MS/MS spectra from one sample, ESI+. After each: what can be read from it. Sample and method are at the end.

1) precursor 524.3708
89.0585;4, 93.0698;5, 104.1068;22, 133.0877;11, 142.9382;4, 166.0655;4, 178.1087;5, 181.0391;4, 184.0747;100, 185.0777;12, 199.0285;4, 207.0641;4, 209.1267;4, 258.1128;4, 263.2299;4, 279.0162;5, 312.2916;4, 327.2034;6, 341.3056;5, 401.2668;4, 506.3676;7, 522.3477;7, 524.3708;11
[M+H]+ of LPC 18:0, C26H54NO7P (rule-based lipid annotation). The spectrum gives chain length, not branching or attachment site. Eluted at 297 s.
Annotated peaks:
- 524.3708 C26H55NO7P+ (precursor)
- 506.3676 C26H53NO6P+ (H2O lost)
- 341.3056 C21H41O3+
- 207.0641 C11H11O4+
- 178.1087 C7H16NO4+
- 166.0655 C12H8N+
- 104.1068 C5H14NO+
- 93.0698 C7H9+

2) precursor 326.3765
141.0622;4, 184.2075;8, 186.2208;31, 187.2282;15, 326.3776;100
[M]+ of C22H48N: Didecyl-dimethylammonium, CCCCCCCCCC[N+](C)(C)CCCCCCCCCC, or an isomer much like it. Class: Organonitrogen compounds. Confidence 0.90. Eluted at 320 s.
Annotated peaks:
- 326.3776 C22H48N+ (precursor)
- 186.2208 C12H28N+
- 184.2075 C12H26N+
Ranked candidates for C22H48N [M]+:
- Didecyl-dimethylammonium, CCCCCCCCCC[N+](C)(C)CCCCCCCCCC (90%)
- other (10%)

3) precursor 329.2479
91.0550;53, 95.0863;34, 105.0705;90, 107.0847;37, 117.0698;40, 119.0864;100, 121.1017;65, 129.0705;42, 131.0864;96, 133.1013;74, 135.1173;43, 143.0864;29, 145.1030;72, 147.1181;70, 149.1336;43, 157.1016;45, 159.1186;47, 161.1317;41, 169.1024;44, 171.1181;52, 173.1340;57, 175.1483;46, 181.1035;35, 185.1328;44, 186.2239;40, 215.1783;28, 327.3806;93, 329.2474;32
Composition C22H33O2+; not identified further. Confidence 1.00. Eluted at 327 s.
Annotated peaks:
- 329.2474 C22H33O2+ (precursor)
- 215.1783 C16H23+
- 185.1328 C14H17+
- 175.1483 C13H19+
- 173.1340 C13H17+
- 171.1181 C13H15+
- 169.1024 C13H13+
- 161.1317 C12H17+
- 159.1186 C12H15+
- 157.1016 C12H13+
- 149.1336 C11H17+
- 147.1181 C11H15+
- 145.1030 C11H13+
- 143.0864 C11H11+
- 135.1173 C10H15+
- 133.1013 C10H13+
- 131.0864 C10H11+
- 129.0705 C10H9+
- 121.1017 C9H13+
- 119.0864 C9H11+
- 117.0698 C9H9+
- 107.0847 C8H11+
- 105.0705 C8H9+
- 95.0863 C7H11+
- 91.0550 C7H7+

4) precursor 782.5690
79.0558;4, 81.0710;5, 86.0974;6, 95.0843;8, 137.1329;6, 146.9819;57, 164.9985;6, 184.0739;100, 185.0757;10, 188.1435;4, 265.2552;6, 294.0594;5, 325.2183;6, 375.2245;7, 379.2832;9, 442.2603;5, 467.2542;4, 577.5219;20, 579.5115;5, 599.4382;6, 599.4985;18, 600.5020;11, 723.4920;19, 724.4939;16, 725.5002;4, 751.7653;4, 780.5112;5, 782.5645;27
Composition C42H82NNaO8P+; not identified further. Confidence 0.97. Eluted at 344 s.
Annotated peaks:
- 782.5645 C42H82NNaO8P+ (precursor)
- 724.4939 C38H72NNaO8P+ (C4H10 lost)
- 723.4920 C39H73NaO8P+ (C3H9N lost)
- 467.2542 C23H41NaO6P+
- 442.2603 C19H41NO8P+
- 265.2552 C18H33O+
- 146.9819 C2H5NaO4P+
- 137.1329 C10H17+
- 86.0974 C5H12N+
- 81.0710 C6H9+
- 79.0558 C6H7+

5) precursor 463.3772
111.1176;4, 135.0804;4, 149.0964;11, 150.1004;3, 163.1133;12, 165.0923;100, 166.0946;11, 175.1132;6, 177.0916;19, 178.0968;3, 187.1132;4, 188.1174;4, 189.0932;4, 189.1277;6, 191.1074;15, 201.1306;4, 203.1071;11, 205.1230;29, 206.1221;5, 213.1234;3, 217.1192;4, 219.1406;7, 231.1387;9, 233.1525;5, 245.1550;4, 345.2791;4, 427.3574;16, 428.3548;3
Likely formula C29H50O4 ([M+H]+, ion C29H51O4+). Confidence 0.97. Eluted at 353 s.
Annotated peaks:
- 427.3574 C29H47O2+ (2 H2O lost)
- 245.1550 C16H21O2+
- 233.1525 C15H21O2+
- 231.1387 C15H19O2+
- 219.1406 C14H19O2+
- 205.1230 C13H17O2+
- 203.1071 C13H15O2+
- 191.1074 C12H15O2+
- 189.1277 C13H17O+
- 187.1132 C13H15O+
- 177.0916 C11H13O2+
- 175.1132 C12H15O+
- 165.0923 C10H13O2+
- 163.1133 C11H15O+
- 149.0964 C10H13O+
Ranked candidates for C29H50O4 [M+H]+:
- Cc1c(C)c2c(c(C)c1O)CCC(C)(CCCC(C)CCCC(C)(O)CCCC(C)(C)O)O2 (22%)
- Cc1c(C)c2c(c(C)c1O)CCC(C)(CCCC(C)CC(O)CC(C)CCCC(C)(C)O)O2 (5%)
- CC1=C(C)C(=O)C(CCC(C)(O)CCCC(C)CCCC(C)CCCC(C)CO)=C(C)C1=O (4%)
- other (69%)

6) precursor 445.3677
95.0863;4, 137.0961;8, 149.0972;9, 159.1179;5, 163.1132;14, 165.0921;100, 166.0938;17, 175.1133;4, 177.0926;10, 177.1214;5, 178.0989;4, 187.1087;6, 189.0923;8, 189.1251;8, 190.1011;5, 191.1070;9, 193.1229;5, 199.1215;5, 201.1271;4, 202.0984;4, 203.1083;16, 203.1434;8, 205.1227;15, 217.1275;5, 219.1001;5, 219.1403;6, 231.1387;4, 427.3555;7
Composition C29H49O3+; not identified further. Confidence 1.00. Eluted at 366 s.
Annotated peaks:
- 427.3555 C29H47O2+ (H2O lost)
- 231.1387 C15H19O2+
- 219.1403 C14H19O2+
- 219.1001 C13H15O3+
- 205.1227 C13H17O2+
- 203.1434 C14H19O+
- 203.1083 C13H15O2+
- 201.1271 C14H17O+
- 193.1229 C12H17O2+
- 191.1070 C12H15O2+
- 189.0923 C12H13O2+
- 177.0926 C11H13O2+
- 175.1133 C12H15O+
- 165.0921 C10H13O2+
- 163.1132 C11H15O+
- 159.1179 C12H15+
- 149.0972 C10H13O+
- 137.0961 C9H13O+
- 95.0863 C7H11+

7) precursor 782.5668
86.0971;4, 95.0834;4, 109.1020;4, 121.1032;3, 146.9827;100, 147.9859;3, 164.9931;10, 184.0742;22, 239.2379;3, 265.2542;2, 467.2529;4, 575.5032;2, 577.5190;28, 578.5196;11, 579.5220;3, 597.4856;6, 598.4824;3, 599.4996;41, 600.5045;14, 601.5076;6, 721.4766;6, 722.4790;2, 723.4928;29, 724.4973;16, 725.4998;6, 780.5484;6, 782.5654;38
Likely formula C42H82NO8P ([M+Na]+, ion C42H82NNaO8P+). Confidence 0.95. Eluted at 375 s.
Annotated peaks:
- 782.5654 C42H82NNaO8P+ (precursor)
- 724.4973 C38H72NNaO8P+ (C4H10 lost)
- 723.4928 C39H73NaO8P+ (C3H9N lost)
- 164.9931 C2H7NaO5P+
- 146.9827 C2H5NaO4P+

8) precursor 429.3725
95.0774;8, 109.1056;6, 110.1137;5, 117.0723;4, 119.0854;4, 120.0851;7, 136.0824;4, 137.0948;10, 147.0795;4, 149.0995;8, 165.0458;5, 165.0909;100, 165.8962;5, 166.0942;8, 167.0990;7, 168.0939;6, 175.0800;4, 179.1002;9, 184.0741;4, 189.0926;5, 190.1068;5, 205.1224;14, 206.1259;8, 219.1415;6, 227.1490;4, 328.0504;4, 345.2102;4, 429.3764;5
Composition C29H49O2+; not identified further. Confidence 0.97. Eluted at 395 s.
Annotated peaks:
- 429.3764 C29H49O2+ (precursor)
- 205.1224 C13H17O2+
- 189.0926 C12H13O2+
- 165.0909 C10H13O2+
- 147.0795 C10H11O+
- 137.0948 C9H13O+
- 119.0854 C9H11+

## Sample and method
Organism: Mus musculus
Instrument: impact
Material: feces
Genotype: ApoE knockout
Data set: ApoE-Knockout Mice Hypoxia Antibiotics
Tags: Fecal, Mouse, Hypoxia
Accession: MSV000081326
